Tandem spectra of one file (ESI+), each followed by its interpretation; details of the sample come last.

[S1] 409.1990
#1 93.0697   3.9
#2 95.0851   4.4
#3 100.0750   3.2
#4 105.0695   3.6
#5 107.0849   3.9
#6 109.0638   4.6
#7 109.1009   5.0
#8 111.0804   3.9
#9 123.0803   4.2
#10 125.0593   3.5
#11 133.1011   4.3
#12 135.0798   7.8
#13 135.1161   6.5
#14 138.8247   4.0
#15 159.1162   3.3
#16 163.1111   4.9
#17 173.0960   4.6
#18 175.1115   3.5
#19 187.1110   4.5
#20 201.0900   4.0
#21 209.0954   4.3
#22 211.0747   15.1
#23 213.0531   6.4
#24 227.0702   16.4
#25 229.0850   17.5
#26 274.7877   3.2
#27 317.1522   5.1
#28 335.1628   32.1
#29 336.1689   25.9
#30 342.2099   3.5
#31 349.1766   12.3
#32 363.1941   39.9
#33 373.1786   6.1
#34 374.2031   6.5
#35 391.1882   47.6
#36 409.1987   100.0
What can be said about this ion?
Ion formula C25H29O5+; adduct and structure open. Retention time: 563 s.
Assigned peaks: 93.0697 C7H9+; 95.0851 C7H11+; 105.0695 C8H9+; 107.0849 C8H11+; 109.0638 C7H9O+; 109.1009 C8H13+; 111.0804 C7H11O+; 123.0803 C8H11O+; 125.0593 C7H9O2+; 133.1011 C10H13+; 135.0798 C9H11O+; 135.1161 C10H15+; 159.1162 C12H15+; 163.1111 C11H15O+; 173.0960 C12H13O+; 175.1115 C12H15O+; 187.1110 C13H15O+; 201.0900 C13H13O2+; 209.0954 C15H13O+; 211.0747 C14H11O2+ loss of C11H18O3; 213.0531 C13H9O3+ loss of C12H20O2; 227.0702 C14H11O3+ loss of C11H18O2; 229.0850 C14H13O3+ loss of C11H16O2; 317.1522 C22H21O2+ loss of C3H8O3; 335.1628 C22H23O3+ loss of C3H6O2; 363.1941 C24H27O3+ loss of CH2O2; 373.1786 C25H25O3+ loss of 2 H2O; 391.1882 C25H27O4+ loss of H2O; 409.1987 C25H29O5+ (precursor)

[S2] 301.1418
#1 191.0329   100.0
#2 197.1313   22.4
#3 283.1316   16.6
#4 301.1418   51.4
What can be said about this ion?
Ion formula probably C18H21O4+. Retention time: 566 s.
Assigned peaks: 191.0329 C10H7O4+ loss of C8H14; 197.1313 C15H17+ loss of C3H4O4; 283.1316 C18H19O3+ loss of H2O; 301.1418 C18H21O4+ (precursor)

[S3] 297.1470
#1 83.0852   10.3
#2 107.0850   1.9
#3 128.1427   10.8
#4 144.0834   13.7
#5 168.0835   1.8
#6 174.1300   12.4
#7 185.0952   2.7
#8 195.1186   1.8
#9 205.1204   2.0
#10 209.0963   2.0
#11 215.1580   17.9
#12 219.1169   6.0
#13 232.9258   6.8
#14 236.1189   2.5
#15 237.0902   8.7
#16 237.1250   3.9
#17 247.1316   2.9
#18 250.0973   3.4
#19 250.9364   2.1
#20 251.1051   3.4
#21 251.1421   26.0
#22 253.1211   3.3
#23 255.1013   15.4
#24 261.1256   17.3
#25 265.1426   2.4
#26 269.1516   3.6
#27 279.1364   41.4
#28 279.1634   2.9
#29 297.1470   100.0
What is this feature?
Ion formula C19H21O3+; adduct and structure open. Retention time: 568 s.
Assigned peaks: 83.0852 C6H11+; 107.0850 C8H11+ loss of C11H10O3; 185.0952 C13H13O+ loss of C6H8O2; 237.0902 C16H13O2+ loss of C3H8O; 247.1316 C15H19O3+ loss of C4H2; 251.1051 C17H15O2+ loss of C2H6O; 251.1421 C18H19O+ loss of CH2O2; 253.1211 C17H17O2+ loss of C2H4O; 255.1013 C16H15O3+ loss of C3H6; 261.1256 C19H17O+ loss of 2 H2O; 269.1516 C18H21O2+ loss of CO; 279.1364 C19H19O2+ loss of H2O; 297.1470 C19H21O3+ (precursor)

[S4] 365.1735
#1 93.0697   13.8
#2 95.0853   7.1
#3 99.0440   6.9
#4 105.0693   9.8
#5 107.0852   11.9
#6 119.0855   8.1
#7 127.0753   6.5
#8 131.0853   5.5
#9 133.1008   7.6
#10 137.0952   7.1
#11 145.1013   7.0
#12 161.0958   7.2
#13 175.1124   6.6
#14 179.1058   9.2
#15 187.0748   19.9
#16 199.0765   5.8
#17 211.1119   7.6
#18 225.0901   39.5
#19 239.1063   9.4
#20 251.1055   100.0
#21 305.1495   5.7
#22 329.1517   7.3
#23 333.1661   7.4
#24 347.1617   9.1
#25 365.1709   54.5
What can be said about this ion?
Unknown. Retention time: 569 s.

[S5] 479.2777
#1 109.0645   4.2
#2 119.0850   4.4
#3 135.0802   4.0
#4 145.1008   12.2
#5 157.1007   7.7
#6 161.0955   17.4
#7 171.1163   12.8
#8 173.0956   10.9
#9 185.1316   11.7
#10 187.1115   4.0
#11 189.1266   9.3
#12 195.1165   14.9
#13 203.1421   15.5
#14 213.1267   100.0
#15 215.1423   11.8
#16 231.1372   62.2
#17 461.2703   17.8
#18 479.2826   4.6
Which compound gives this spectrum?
Ion formula C30H39O5+; adduct and structure open. Likely class: Prenol lipids. Retention time: 572 s.
Assigned peaks: 109.0645 C7H9O+; 119.0850 C9H11+; 135.0802 C9H11O+; 145.1008 C11H13+; 157.1007 C12H13+; 161.0955 C11H13O+; 171.1163 C13H15+; 173.0956 C12H13O+; 185.1316 C14H17+; 187.1115 C13H15O+; 189.1266 C13H17O+; 195.1165 C15H15+; 203.1421 C14H19O+; 213.1267 C15H17O+; 215.1423 C15H19O+; 231.1372 C15H19O2+; 479.2826 C30H39O5+ (precursor)

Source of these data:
Source given for the study: environmental samples
Acquired on: Q Exactive
Preparation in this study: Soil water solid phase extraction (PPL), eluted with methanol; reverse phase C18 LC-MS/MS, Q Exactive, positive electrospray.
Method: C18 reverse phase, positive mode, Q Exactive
Setting: Amazon rain-forest soil
Extract: solid phase extraction (PPL), methanol
Material: soil dissolved organic matter
Dataset: Soil DOM
Keywords: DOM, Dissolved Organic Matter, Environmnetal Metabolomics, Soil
